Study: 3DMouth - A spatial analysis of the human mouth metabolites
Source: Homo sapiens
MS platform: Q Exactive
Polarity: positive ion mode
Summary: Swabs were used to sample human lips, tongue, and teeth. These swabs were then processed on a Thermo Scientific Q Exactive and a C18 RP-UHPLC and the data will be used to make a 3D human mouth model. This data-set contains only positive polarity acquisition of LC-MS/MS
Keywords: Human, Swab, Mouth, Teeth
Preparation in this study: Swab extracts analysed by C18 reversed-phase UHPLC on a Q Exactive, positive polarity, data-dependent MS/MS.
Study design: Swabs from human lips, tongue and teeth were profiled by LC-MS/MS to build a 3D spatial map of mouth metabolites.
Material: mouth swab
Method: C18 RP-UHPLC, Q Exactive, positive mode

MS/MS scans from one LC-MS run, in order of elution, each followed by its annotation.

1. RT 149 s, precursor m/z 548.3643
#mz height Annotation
87.0446 8.6 C4H7O2+
89.0602 100.0 C4H9O2+
133.0860 86.6
134.0910 4.8
177.1120 28.8 C8H17O4+
221.1416 4.0
503.3064 15.3 C22H47O12+ loss of C2H7N
548.3625 11.1 C24H54NO12+ (precursor)
Assignment: C24H54NO12+; most likely C24H50O12 as [M+NH4]+. No structure assigned. Class: Organooxygen compounds.
Candidates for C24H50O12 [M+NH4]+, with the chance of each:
  CCOCCOCCOCCOCCOCCOCCOCCOCCOCCOCCOCCO (in silico) 0.13
  none of these 0.87

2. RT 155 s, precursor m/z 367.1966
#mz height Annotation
83.0497 5.5 C5H7O+
89.0602 17.2 C4H9O2+
101.0601 5.4 C5H9O2+
111.0443 19.8 C6H7O2+
129.0547 8.1 C6H9O3+
133.0860 7.3
151.0965 5.7 C6H15O4+
155.0702 62.9
156.0735 7.1
173.0808 100.0
174.0841 11.4
217.1069 21.0 C10H17O5+
261.1333 26.3 C12H21O6+
262.1377 4.7
Assignment: C16H31O9+; most likely C16H30O9 as [M+H]+. No structure assigned.
Candidates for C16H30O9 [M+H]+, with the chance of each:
  O=C(O)CCCCC(=O)OCCOCCOCCOCCOCCO 0.16
  O=C(CCCCC(=O)OCCOCCOCCO)OCCOCCO (in silico) 0.06
  none of these 0.78

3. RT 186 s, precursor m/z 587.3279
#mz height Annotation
83.0497 7.6 C5H7O+
87.0446 6.6 C4H7O2+
89.0602 60.9 C4H9O2+
111.0443 19.1 C6H7O2+
129.0547 8.6 C6H9O3+
133.0860 36.6
155.0702 87.2
156.0736 8.3
173.0809 100.0
174.0842 10.9
177.1123 7.1 C8H17O4+
217.1070 25.7 C10H17O5+
261.1331 35.8 C12H21O6+
305.1598 6.3 C14H25O7+
Assignment: The ion is C26H51O14+.

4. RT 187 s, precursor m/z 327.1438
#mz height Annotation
83.0497 11.8 C5H7O+
89.0602 9.7 C4H9O2+
101.0601 10.8 C5H9O2+
111.0443 46.7 C6H7O2+
127.0755 4.0 C7H11O2+
129.0547 15.1 C6H9O3+
133.0860 5.3
151.0866 27.2
155.0702 75.2
156.0736 8.1
173.0809 100.0
174.0843 10.7
217.1069 7.7 C10H17O5+
327.1419 4.0 C16H23O7+ (precursor)
Assignment: The ion is C16H23O7+. Another ion of the same compound would help confirm this.

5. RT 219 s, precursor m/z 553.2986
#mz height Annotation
89.0602 0.7 C4H9O2+
103.0758 1.2 C5H11O2+
155.0705 0.8
246.0745 0.5 C10H14O7+•
289.0373 0.6
333.0689 0.5
553.2984 100.0 C24H50KO11+ (precursor)
Assignment: C24H50KO11+; most likely C24H50O11 as [M+K]+. No structure assigned. Another ion of the same compound would help confirm this.

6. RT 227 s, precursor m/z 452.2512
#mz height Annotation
101.0601 23.5 C5H9O2+
111.0443 60.8 C6H7O2+
129.0547 54.6 C6H9O3+
147.0651 40.0 C6H11O4+
155.0702 89.7
156.0736 12.3
173.0808 100.0
174.0842 13.8
201.1121 58.1 C10H17O4+
217.1069 97.3 C10H17O5+
218.1104 18.3
345.1541 13.5
417.2117 50.0 C20H33O9+ loss of H2O + NH3
418.2152 14.4
Assignment: C20H38NO10+; most likely C20H34O10 as [M+NH4]+. No structure assigned. Class: Carboxylic acids and derivatives.

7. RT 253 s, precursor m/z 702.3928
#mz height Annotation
89.0602 20.0 C4H9O2+
111.0443 23.5 C6H7O2+
129.0548 9.1 C6H9O3+
133.0860 11.2
155.0702 100.0
156.0736 10.2
173.0809 33.9
187.0965 61.1 C9H15O4+
217.1069 22.5 C10H17O5+
261.1331 23.6 C12H21O6+
305.1594 7.4 C14H25O7+
403.1961 38.5
404.2000 9.2
437.2376 7.7 C20H37O10+
Assignment: C31H60NO16+; most likely C31H56O16 as [M+NH4]+. No structure assigned. Class: Carboxylic acids and derivatives.

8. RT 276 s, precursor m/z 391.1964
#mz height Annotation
83.0497 6.9 C5H7O+
111.0443 31.9 C6H7O2+
115.0756 19.2 C6H11O2+
129.0547 12.2 C6H9O3+
143.0702 13.2 C7H11O3+
149.0233 17.4 C8H5O3+
155.0702 42.9
156.0736 5.2
161.0808 10.5 C7H13O4+
187.0964 100.0 C9H15O4+
188.0997 12.4
217.1069 5.9 C10H17O5+
Assignment: C18H31O9+; most likely C18H30O9 as [M+H]+. No structure assigned. Class: Carboxylic acids and derivatives.
Candidates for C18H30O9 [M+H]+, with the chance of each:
  COC(=O)CCCCC(=O)OCCOCCOC(=O)CCCCC(=O)OC (in silico) 0.16
  CCCC(C(=O)OC)C(=O)OCCOCCOC(=O)C(CCC)C(=O)OC 0.08
  COC(=O)C(C(=O)OCCOCCOC(=O)C(C(=O)OC)C(C)C)C(C)C 0.05
  CCC(C)(C(=O)OC)C(=O)OCCOCCOC(=O)C(C)(CC)C(=O)OC 0.04
  none of these 0.67

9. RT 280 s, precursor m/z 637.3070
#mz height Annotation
83.0497 7.3 C5H7O+
111.0443 28.1 C6H7O2+
115.0755 7.8 C6H11O2+
143.0702 10.0 C7H11O3+
155.0702 100.0
156.0736 9.8
173.0808 21.6
187.0964 58.4 C9H15O4+
188.0997 6.5
217.1069 27.8 C10H17O5+
261.1331 12.1 C12H21O6+
389.1802 20.1 C18H29O9+
403.1958 13.1 C19H31O9+
433.2066 6.7 C20H33O10+
Assignment: C29H49O15+; most likely C29H48O15 as [M+H]+. No structure assigned.
Candidates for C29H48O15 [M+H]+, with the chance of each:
  COC(=O)CCCCC(=O)OCCOCCOC(=O)CCCCC(=O)OCCOCCOC(=O)CCCCC(=O)OCCO (in silico) 0.13
  none of these 0.87

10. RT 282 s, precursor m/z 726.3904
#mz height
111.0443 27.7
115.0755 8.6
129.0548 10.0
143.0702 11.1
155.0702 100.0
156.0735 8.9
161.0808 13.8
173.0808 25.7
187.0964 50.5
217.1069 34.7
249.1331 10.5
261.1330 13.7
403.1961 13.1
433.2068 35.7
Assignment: Unknown.

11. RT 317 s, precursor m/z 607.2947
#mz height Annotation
83.0497 11.1 C5H7O+
111.0443 51.4 C6H7O2+
115.0755 25.7 C6H11O2+
129.0547 26.5 C6H9O3+
143.0702 19.9 C7H11O3+
155.0702 100.0
156.0735 13.0
161.0807 24.7 C7H13O4+
173.0808 22.4
187.0964 95.5 C9H15O4+
188.0997 10.9
217.1068 28.3 C10H17O5+
249.1330 6.1 C11H21O6+
403.1959 15.8 C19H31O9+
Assignment: C28H47O14+; most likely C28H46O14 as [M+H]+. No structure assigned. Class: Carboxylic acids and derivatives.
Candidates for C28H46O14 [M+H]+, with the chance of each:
  COC(=O)CCCCC(=O)OCCOCCOC(=O)CCCCC(=O)OCCOCCOC(=O)CCCCC(=O)OC (in silico) 0.12
  none of these 0.88
